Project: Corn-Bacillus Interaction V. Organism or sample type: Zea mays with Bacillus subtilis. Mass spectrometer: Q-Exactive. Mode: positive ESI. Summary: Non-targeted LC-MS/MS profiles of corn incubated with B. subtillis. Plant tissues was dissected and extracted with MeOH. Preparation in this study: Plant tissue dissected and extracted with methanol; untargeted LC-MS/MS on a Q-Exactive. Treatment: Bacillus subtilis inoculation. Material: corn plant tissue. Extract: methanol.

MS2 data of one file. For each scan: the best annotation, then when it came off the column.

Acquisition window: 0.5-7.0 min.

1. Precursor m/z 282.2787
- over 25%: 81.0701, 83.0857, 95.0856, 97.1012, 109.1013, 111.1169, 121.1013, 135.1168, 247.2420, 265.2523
The ion is C18H36NO+. Class: Fatty Acyls. Confidence 1.00. RT 5.7 min.
Assigned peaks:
81.0701 = C6H9+
83.0857 = C6H11+
95.0856 = C7H11+
97.1012 = C7H13+
109.1013 = C8H13+
111.1169 = C8H15+
121.1013 = C9H13+
135.1168 = C10H15+
247.2420 = C18H31+ (H2O + NH3 lost)
265.2523 = C18H33O+ (NH3 lost)

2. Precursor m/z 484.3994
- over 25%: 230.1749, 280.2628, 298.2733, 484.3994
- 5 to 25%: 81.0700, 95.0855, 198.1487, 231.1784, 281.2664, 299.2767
Best ion formula, uncertain: C28H54NO5+. Confidence 0.78. RT 5.4 min.
Assigned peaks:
81.0700 = C6H9+
95.0855 = C7H11+
198.1487 = C11H20NO2+
230.1749 = C12H24NO3+
280.2628 = C18H34NO+
298.2733 = C18H36NO2+
484.3994 = C28H54NO5+ (precursor)

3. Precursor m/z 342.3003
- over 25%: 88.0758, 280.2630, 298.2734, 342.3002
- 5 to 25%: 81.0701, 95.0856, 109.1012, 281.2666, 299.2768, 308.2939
The ion is C20H40NO3+. Confidence 0.97. RT 5.0 min.
Assigned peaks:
81.0701 = C6H9+
88.0758 = C4H10NO+
95.0856 = C7H11+
109.1012 = C8H13+
280.2630 = C18H34NO+ (C2H6O2 lost)
298.2734 = C18H36NO2+ (C2H4O lost)
342.3002 = C20H40NO3+ (precursor)

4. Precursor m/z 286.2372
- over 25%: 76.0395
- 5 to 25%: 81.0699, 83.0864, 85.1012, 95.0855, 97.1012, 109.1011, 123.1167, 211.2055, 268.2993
Tentative: Gly-C14:0 (C16H31NO3, [M+H]+), CCCCCCCCCCCCCC(=O)NCC(=O)O, or a close isomer. The spectrum does not place double bonds or branches. Belongs to Organic acids and derivatives > Carboxylic acids and derivatives. RT 5.3 min.
Assigned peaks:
76.0395 = C2H6NO2+
81.0699 = C6H9+
85.1012 = C6H13+
95.0855 = C7H11+
97.1012 = C7H13+
109.1011 = C8H13+
123.1167 = C9H15+
211.2055 = C14H27O+ (C2H5NO2 lost)

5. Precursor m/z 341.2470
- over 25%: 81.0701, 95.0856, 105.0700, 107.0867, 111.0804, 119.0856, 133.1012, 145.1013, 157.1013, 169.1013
The ion is C23H33O2+. Confidence 0.99. RT 5.9 min.
Assigned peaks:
81.0701 = C6H9+
95.0856 = C7H11+
105.0700 = C8H9+
107.0867 = C8H11+
111.0804 = C7H11O+
119.0856 = C9H11+
133.1012 = C10H13+
145.1013 = C11H13+
157.1013 = C12H13+
169.1013 = C13H13+
Candidates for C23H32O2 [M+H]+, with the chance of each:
C#CC1(C(C)=O)CCC2C3CCC4CC(=O)CCC4(C)C3CCC21C, p=0.05
Medrogestone, CC(=O)C1(C)CCC2C3C=C(C)C4=CC(=O)CCC4(C)C3CCC21C, p=0.05
Dimethisterone, CC#CC1(O)CCC2C3CC(C)C4=CC(=O)CCC4(C)C3CCC21C, p=0.04
C=C1CC2C3CCC(C(C)=O)C3(C)CCC2C2(C)C1=CC(=O)CC2C, p=0.03
not listed, p=0.83

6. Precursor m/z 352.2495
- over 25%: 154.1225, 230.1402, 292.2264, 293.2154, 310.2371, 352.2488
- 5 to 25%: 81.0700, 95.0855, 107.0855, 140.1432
The ion is C20H34NO4+. Confidence 1.00. RT 5.1 min.
Assigned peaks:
81.0700 = C6H9+
95.0855 = C7H11+
107.0855 = C8H11+
140.1432 = C9H18N+
154.1225 = C9H16NO+
230.1402 = C11H20NO4+
292.2264 = C18H30NO2+ (C2H4O2 lost)
310.2371 = C18H32NO3+ (C2H2O lost)
352.2488 = C20H34NO4+ (precursor)

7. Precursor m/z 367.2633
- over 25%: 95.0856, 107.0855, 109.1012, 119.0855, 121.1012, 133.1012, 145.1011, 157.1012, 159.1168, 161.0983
The ion is C25H35O2+. Class: Prenol lipids. Confidence 0.99. RT 5.5 min.
Assigned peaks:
95.0856 = C7H11+
107.0855 = C8H11+
109.1012 = C8H13+
119.0855 = C9H11+
121.1012 = C9H13+
133.1012 = C10H13+
145.1011 = C11H13+
157.1012 = C12H13+
159.1168 = C12H15+
Candidates, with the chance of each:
CC(C=O)=CC=CC=C(C)C=CC=C(C)C=CC1C(C)=CC(O)CC1(C)C as [M+H]+, p=0.19
CC(C=O)=CC=CC=C(C)C=CC=C(C)C=CC1(O)C(C)(C)CCCC1(C)O as [M+H-H2O]+, p=0.08
not listed, p=0.73

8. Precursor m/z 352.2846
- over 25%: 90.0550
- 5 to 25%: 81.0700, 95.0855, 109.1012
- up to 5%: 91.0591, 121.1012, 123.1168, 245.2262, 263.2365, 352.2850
FA 18:2 amide of alanine, C21H37NO3, [M+H]+ (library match). Class: N-acyl amide. RT 5.5 min.
Assigned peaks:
81.0700 = C6H9+
90.0550 = C3H8NO2+
95.0855 = C7H11+
109.1012 = C8H13+
121.1012 = C9H13+
123.1168 = C9H15+
245.2262 = C18H29+
263.2365 = C18H31O+ (C3H7NO2 lost)
352.2850 = C21H38NO3+ (precursor)

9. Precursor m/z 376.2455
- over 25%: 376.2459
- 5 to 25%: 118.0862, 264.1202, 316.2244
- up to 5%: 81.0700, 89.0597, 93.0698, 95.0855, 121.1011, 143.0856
Ion C20H35NNaO4+, likely [M+Na]+ of C20H35NO4; structure open. Class: Fatty Acyls. Another ion of the same compound would help confirm this. Confidence 0.92. RT 5.5 min.
Assigned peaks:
81.0700 = C6H9+
93.0698 = C7H9+
95.0855 = C7H11+
118.0862 = C5H12NO2+
121.1011 = C9H13+
143.0856 = C11H11+
264.1202 = C12H19NNaO4+
316.2244 = C18H31NNaO2+ (C2H4O2 lost)
376.2459 = C20H35NNaO4+ (precursor)

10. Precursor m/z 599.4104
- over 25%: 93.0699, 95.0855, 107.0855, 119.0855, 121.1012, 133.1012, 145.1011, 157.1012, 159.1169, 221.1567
The ion is C40H55O4+. Class: Prenol lipids. Confidence 0.99. RT 6.0 min.
Assigned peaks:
93.0699 = C7H9+
95.0855 = C7H11+
107.0855 = C8H11+
119.0855 = C9H11+
121.1012 = C9H13+
133.1012 = C10H13+
145.1011 = C11H13+
157.1012 = C12H13+
159.1169 = C12H15+

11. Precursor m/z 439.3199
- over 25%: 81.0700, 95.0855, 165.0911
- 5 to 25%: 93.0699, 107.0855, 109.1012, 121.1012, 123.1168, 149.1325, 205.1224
The ion is C29H43O3+. Class: Prenol lipids. Confidence 1.00. RT 5.9 min.
Assigned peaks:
81.0700 = C6H9+
93.0699 = C7H9+
95.0855 = C7H11+
107.0855 = C8H11+
109.1012 = C8H13+
121.1012 = C9H13+
123.1168 = C9H15+
149.1325 = C11H17+
165.0911 = C10H13O2+
205.1224 = C13H17O2+
Candidates, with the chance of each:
CC(=CCCC(C)=CCCC1(C)CCc2c(C)c(O)c(C)c(C)c2O1)CCC=C(CO)CO as [M+H-H2O]+, p=0.15
CC(=CCCC(C)=CCCC1(C)CCc2c(C)c(O)c(C)c(C)c2O1)CCC=C1COC1 as [M+H]+, p=0.04
CC(=CCCC(C)=CCCC(C)(O)CCc1c(C)c(O)c(C)c(C)c1O)CCC=C1COC1 as [M+H-H2O]+, p=0.04
not listed, p=0.77

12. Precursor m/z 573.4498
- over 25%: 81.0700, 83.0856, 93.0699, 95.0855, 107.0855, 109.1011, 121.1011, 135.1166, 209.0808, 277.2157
The ion is C36H61O5+. Confidence 0.96. RT 5.6 min.
Assigned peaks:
81.0700 = C6H9+
83.0856 = C6H11+
93.0699 = C7H9+
95.0855 = C7H11+
107.0855 = C8H11+
109.1011 = C8H13+
121.1011 = C9H13+
135.1166 = C10H15+
209.0808 = C11H13O4+
277.2157 = C18H29O2+

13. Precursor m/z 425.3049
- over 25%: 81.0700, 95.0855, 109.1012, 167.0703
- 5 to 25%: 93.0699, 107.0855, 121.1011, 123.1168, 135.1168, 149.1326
The ion is C28H41O3+. Class: Prenol lipids. Confidence 1.00. RT 6.0 min.
Assigned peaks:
81.0700 = C6H9+
93.0699 = C7H9+
95.0855 = C7H11+
107.0855 = C8H11+
109.1012 = C8H13+
121.1011 = C9H13+
123.1168 = C9H15+
135.1168 = C10H15+
149.1326 = C11H17+
167.0703 = C9H11O3+
Candidates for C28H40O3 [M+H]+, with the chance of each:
COC1=CC(=O)C(C)=C(CC=C(C)CCC=C(C)CCC=C(C)CCC=C(C)C)C1=O, p=0.26
not listed, p=0.74

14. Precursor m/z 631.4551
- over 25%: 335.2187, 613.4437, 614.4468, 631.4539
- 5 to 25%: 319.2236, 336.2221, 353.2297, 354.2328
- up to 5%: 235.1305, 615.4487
Ion C36H64NaO7+, likely [M+Na]+ of C36H64O7; structure open. Class: Fatty Acyls. Confidence 0.94. RT 5.6 min.
Assigned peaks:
235.1305 = C12H20NaO3+
319.2236 = C18H32NaO3+
335.2187 = C18H32NaO4+
613.4437 = C36H62NaO6+ (H2O lost)
631.4539 = C36H64NaO7+ (precursor)

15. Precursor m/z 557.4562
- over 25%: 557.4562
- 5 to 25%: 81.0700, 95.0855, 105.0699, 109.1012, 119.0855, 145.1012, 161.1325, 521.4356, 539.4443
Best ion formula, uncertain: C36H61O4+. Confidence 0.70. RT 5.2 min.
Assigned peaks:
81.0700 = C6H9+
95.0855 = C7H11+
105.0699 = C8H9+
109.1012 = C8H13+
119.0855 = C9H11+
145.1012 = C11H13+
161.1325 = C12H17+
521.4356 = C36H57O2+ (2 H2O lost)
539.4443 = C36H59O3+ (H2O lost)
557.4562 = C36H61O4+ (precursor)

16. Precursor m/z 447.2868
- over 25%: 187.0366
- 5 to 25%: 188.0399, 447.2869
Ion C28H40NaO3+, likely [M+Na]+ of C28H40O3; structure open. Confidence 0.91. RT 6.0 min.
Assigned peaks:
187.0366 = C9H8NaO3+
447.2869 = C28H40NaO3+ (precursor)

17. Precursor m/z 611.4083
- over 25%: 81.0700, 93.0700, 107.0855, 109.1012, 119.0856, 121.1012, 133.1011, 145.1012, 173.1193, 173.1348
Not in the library, but it fragments like Astaxanthin (CC(C=CC=C(C)C=CC1C(C)C(=O)C(=O)CC1(C)C)=CC=CC=C(C)C=CC=C(C)C=CC1C(C)C(=O)C(=O)CC1(C)C) offset by +14.0157 = +CH2. 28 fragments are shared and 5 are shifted. Likely C41H54O4, observed as [M+H]+. The scaffold is a hypothesis. RT 6.0 min.
Assigned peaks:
81.0700 = C6H9+
93.0700 = C7H9+
107.0855 = C8H11+
109.1012 = C8H13+
119.0856 = C9H11+
121.1012 = C9H13+
133.1011 = C10H13+
145.1012 = C11H13+

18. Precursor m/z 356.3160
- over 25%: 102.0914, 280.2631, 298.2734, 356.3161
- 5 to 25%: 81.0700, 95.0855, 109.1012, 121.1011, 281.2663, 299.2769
Best ion formula, uncertain: C21H42NO3+. Confidence 0.88. RT 5.1 min.
Assigned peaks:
81.0700 = C6H9+
95.0855 = C7H11+
102.0914 = C5H12NO+
109.1012 = C8H13+
121.1011 = C9H13+
280.2631 = C18H34NO+ (C3H8O2 lost)
298.2734 = C18H36NO2+ (C3H6O lost)
356.3161 = C21H42NO3+ (precursor)

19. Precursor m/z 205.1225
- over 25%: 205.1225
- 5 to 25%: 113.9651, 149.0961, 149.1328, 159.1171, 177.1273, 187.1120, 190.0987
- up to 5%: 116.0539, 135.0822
The ion is C13H17O2+. Confidence 1.00. RT 6.0 min.
Assigned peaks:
149.0961 = C10H13O+ (C3H4O lost)
149.1328 = C11H17+ (C2O2 lost)
159.1171 = C12H15+ (CH2O2 lost)
177.1273 = C12H17O+ (CO lost)
187.1120 = C13H15O+ (H2O lost)
190.0987 = C12H14O2+•
205.1225 = C13H17O2+ (precursor)

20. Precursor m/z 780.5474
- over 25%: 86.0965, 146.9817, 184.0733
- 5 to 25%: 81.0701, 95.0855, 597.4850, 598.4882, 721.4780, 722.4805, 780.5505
The ion is C42H80NNaO8P+. Class: Glycerophospholipids. Confidence 0.99. RT 5.3 min.
Assigned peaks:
81.0701 = C6H9+
86.0965 = C5H12N+
95.0855 = C7H11+
146.9817 = C2H5NaO4P+
721.4780 = C39H71NaO8P+ (C3H9N lost)
722.4805 = C39H72NaO8P+•
780.5505 = C42H80NNaO8P+ (precursor)

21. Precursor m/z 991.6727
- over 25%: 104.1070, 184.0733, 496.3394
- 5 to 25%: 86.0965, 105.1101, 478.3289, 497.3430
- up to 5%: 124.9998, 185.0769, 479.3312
The ion is C48H101N2O14P2+. Class: Glycerophospholipids. Confidence 0.98. RT 5.2 min.
Assigned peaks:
86.0965 = C5H12N+
104.1070 = C5H14NO+
124.9998 = C2H6O4P+
184.0733 = C5H15NO4P+

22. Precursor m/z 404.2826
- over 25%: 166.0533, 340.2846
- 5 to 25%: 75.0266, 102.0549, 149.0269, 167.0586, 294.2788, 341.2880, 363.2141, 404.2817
Ion C21H42NO4S+, likely [M+H]+ of C21H41NO4S; structure open. Class: Carboxylic acids and derivatives. Confidence 0.97. RT 5.3 min.
Assigned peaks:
75.0266 = C3H7S+
102.0549 = C4H8NO2+
149.0269 = C5H9O3S+
166.0533 = C5H12NO3S+
294.2788 = C19H36NO+
340.2846 = C20H38NO3+ (CH4OS lost)
404.2817 = C21H42NO4S+ (precursor)
Candidates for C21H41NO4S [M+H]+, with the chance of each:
2-(hexadecanoylamino)-4-methylsulfinylbutanoic acid, CCCCCCCCCCCCCCCC(=O)NC(CCS(C)=O)C(=O)O (in silico), p=0.14
not listed, p=0.86

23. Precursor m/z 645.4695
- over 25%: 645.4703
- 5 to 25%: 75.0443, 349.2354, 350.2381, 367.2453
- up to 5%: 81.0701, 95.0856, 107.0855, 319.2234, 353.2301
Ion C37H66NaO7+, likely [M+Na]+ of C37H66O7; structure open. Confidence 0.92. RT 5.7 min.
Assigned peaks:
75.0443 = C3H7O2+
81.0701 = C6H9+
95.0856 = C7H11+
107.0855 = C8H11+
319.2234 = C18H32NaO3+
645.4703 = C37H66NaO7+ (precursor)

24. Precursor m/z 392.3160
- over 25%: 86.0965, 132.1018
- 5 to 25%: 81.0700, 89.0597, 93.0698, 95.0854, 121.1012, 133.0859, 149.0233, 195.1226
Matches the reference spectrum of FA 18:3 amide of leucine: C24H41NO3, ion [M+H]+. (N-acyl amide). RT 5.5 min.
Assigned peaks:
81.0700 = C6H9+
86.0965 = C5H12N+
93.0698 = C7H9+
95.0854 = C7H11+
121.1012 = C9H13+
132.1018 = C6H14NO2+
149.0233 = C8H5O3+

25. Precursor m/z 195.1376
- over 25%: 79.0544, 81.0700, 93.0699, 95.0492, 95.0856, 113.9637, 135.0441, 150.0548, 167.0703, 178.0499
The ion is C12H19O2+. Confidence 1.00. RT 4.9 min.
Assigned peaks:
79.0544 = C6H7+
81.0700 = C6H9+
93.0699 = C7H9+
95.0492 = C6H7O+
95.0856 = C7H11+

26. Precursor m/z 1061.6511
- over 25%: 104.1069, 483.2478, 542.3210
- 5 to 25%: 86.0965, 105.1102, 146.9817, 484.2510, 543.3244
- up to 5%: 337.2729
The ion is C52H100N2NaO14P2+. Class: Glycerophospholipids. Confidence 0.91. RT 5.0 min.
Assigned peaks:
86.0965 = C5H12N+
104.1069 = C5H14NO+
146.9817 = C2H5NaO4P+

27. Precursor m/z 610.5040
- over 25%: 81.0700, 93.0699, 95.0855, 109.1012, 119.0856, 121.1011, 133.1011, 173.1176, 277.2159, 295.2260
Ion C36H68NO6+, likely [M+NH4]+ of C36H64O6; structure open. Class: Fatty Acyls. Confidence 0.96. RT 6.0 min.
Assigned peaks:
81.0700 = C6H9+
93.0699 = C7H9+
95.0855 = C7H11+
109.1012 = C8H13+
119.0856 = C9H11+
121.1011 = C9H13+
133.1011 = C10H13+
173.1176 = C9H17O3+
277.2159 = C18H29O2+
295.2260 = C18H31O3+

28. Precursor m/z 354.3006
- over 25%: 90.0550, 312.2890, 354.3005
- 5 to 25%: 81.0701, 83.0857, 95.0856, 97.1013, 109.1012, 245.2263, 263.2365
Ion C21H40NO3+, likely [M+H]+ of C21H39NO3; structure open. Class: Carboxylic acids and derivatives. Confidence 0.85. RT 5.8 min.
Assigned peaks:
81.0701 = C6H9+
83.0857 = C6H11+
90.0550 = C3H8NO2+
95.0856 = C7H11+
97.1013 = C7H13+
109.1012 = C8H13+
245.2263 = C18H29+
263.2365 = C18H31O+ (C3H9NO2 lost)
312.2890 = C19H38NO2+ (C2H2O lost)
354.3005 = C21H40NO3+ (precursor)

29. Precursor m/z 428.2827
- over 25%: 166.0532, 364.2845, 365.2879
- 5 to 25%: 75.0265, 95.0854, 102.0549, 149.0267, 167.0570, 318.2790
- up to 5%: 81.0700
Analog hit: FA 18:2 amide of methionine | [M+H]+ | delta +15.9949 | +O. (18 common, 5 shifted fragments) That gives C23H41NO4S ([M+H]+). The link is tentative. RT 5.3 min.
Assigned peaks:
81.0700 = C6H9+
95.0854 = C7H11+
102.0549 = C4H8NO2+
149.0267 = C5H9O3S+
166.0532 = C5H12NO3S+
318.2790 = C21H36NO+
364.2845 = C22H38NO3+ (CH4OS lost)

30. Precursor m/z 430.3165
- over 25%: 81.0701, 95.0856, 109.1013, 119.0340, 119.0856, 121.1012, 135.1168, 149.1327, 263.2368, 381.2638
Ion C23H44NO6+, likely [M+NH4]+ of C23H40O6; structure open. Class: Fatty Acyls. Confidence 0.97. RT 5.7 min.
Assigned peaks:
81.0701 = C6H9+
95.0856 = C7H11+
109.1013 = C8H13+
119.0340 = C4H7O4+
119.0856 = C9H11+
121.1012 = C9H13+
135.1168 = C10H15+
149.1327 = C11H17+
263.2368 = C18H31O+
381.2638 = C22H37O5+ (CH7NO lost)
Candidates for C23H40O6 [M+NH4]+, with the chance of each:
COC(=O)CCCCCCCC=CCCCCCCCCOC(=O)CCC(=O)O (in silico), p=0.12
CCCCCC(OC(=O)CCCC(=O)O)C(O)CC=CCCCCCCCC=O, p=0.05
not listed, p=0.83

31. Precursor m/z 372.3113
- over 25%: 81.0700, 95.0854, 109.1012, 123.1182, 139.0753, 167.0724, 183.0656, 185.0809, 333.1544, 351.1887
The ion is C21H42NO4+. Confidence 0.99. RT 5.2 min.
Assigned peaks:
81.0700 = C6H9+
95.0854 = C7H11+
109.1012 = C8H13+
139.0753 = C8H11O2+
185.0809 = C9H13O4+

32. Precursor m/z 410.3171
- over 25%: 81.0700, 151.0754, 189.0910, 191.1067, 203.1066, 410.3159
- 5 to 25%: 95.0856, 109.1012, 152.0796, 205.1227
Precursor ion composition C28H42O2+; no structure assigned. RT 6.1 min.
Assigned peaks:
81.0700 = C6H9+
95.0856 = C7H11+
109.1012 = C8H13+
151.0754 = C9H11O2+
189.0910 = C12H13O2+
191.1067 = C12H15O2+
203.1066 = C13H15O2+
205.1227 = C13H17O2+
410.3159 = C28H42O2+ (precursor)

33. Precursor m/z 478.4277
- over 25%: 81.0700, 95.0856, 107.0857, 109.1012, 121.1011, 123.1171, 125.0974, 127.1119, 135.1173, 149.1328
Ion C30H56NO3+, likely [M+NH4]+ of C30H52O3; structure open. Class: Prenol lipids. Confidence 0.94. RT 6.1 min.
Assigned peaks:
81.0700 = C6H9+
95.0856 = C7H11+
107.0857 = C8H11+
109.1012 = C8H13+
121.1011 = C9H13+
123.1171 = C9H15+
127.1119 = C8H15O+
135.1173 = C10H15+
149.1328 = C11H17+
Candidates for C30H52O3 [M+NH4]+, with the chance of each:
Protopanaxadiol, CC(C)=CCCC(C)(O)C1CCC2(C)C1C(O)CC1C3(C)CCC(O)C(C)(C)C3CCC12C, p=0.16
Cycloartane-3,24,25-triol, CC(CCC(O)C(C)(C)O)C1CCC2(C)C3CCC4C(C)(C)C(O)CCC45CC35CCC12C, p=0.06
CC(=CCCC=C(C)CCC1C2(C)CCC(O2)C1(C)C)CCC=C(C)CCC(O)C(C)(C)O, p=0.04
Panaxadiol, CC1(C)CCCC(C)(C2CCC3(C)C2C(O)CC2C4(C)CCC(O)C(C)(C)C4CCC23C)O1, p=0.04
not listed, p=0.70
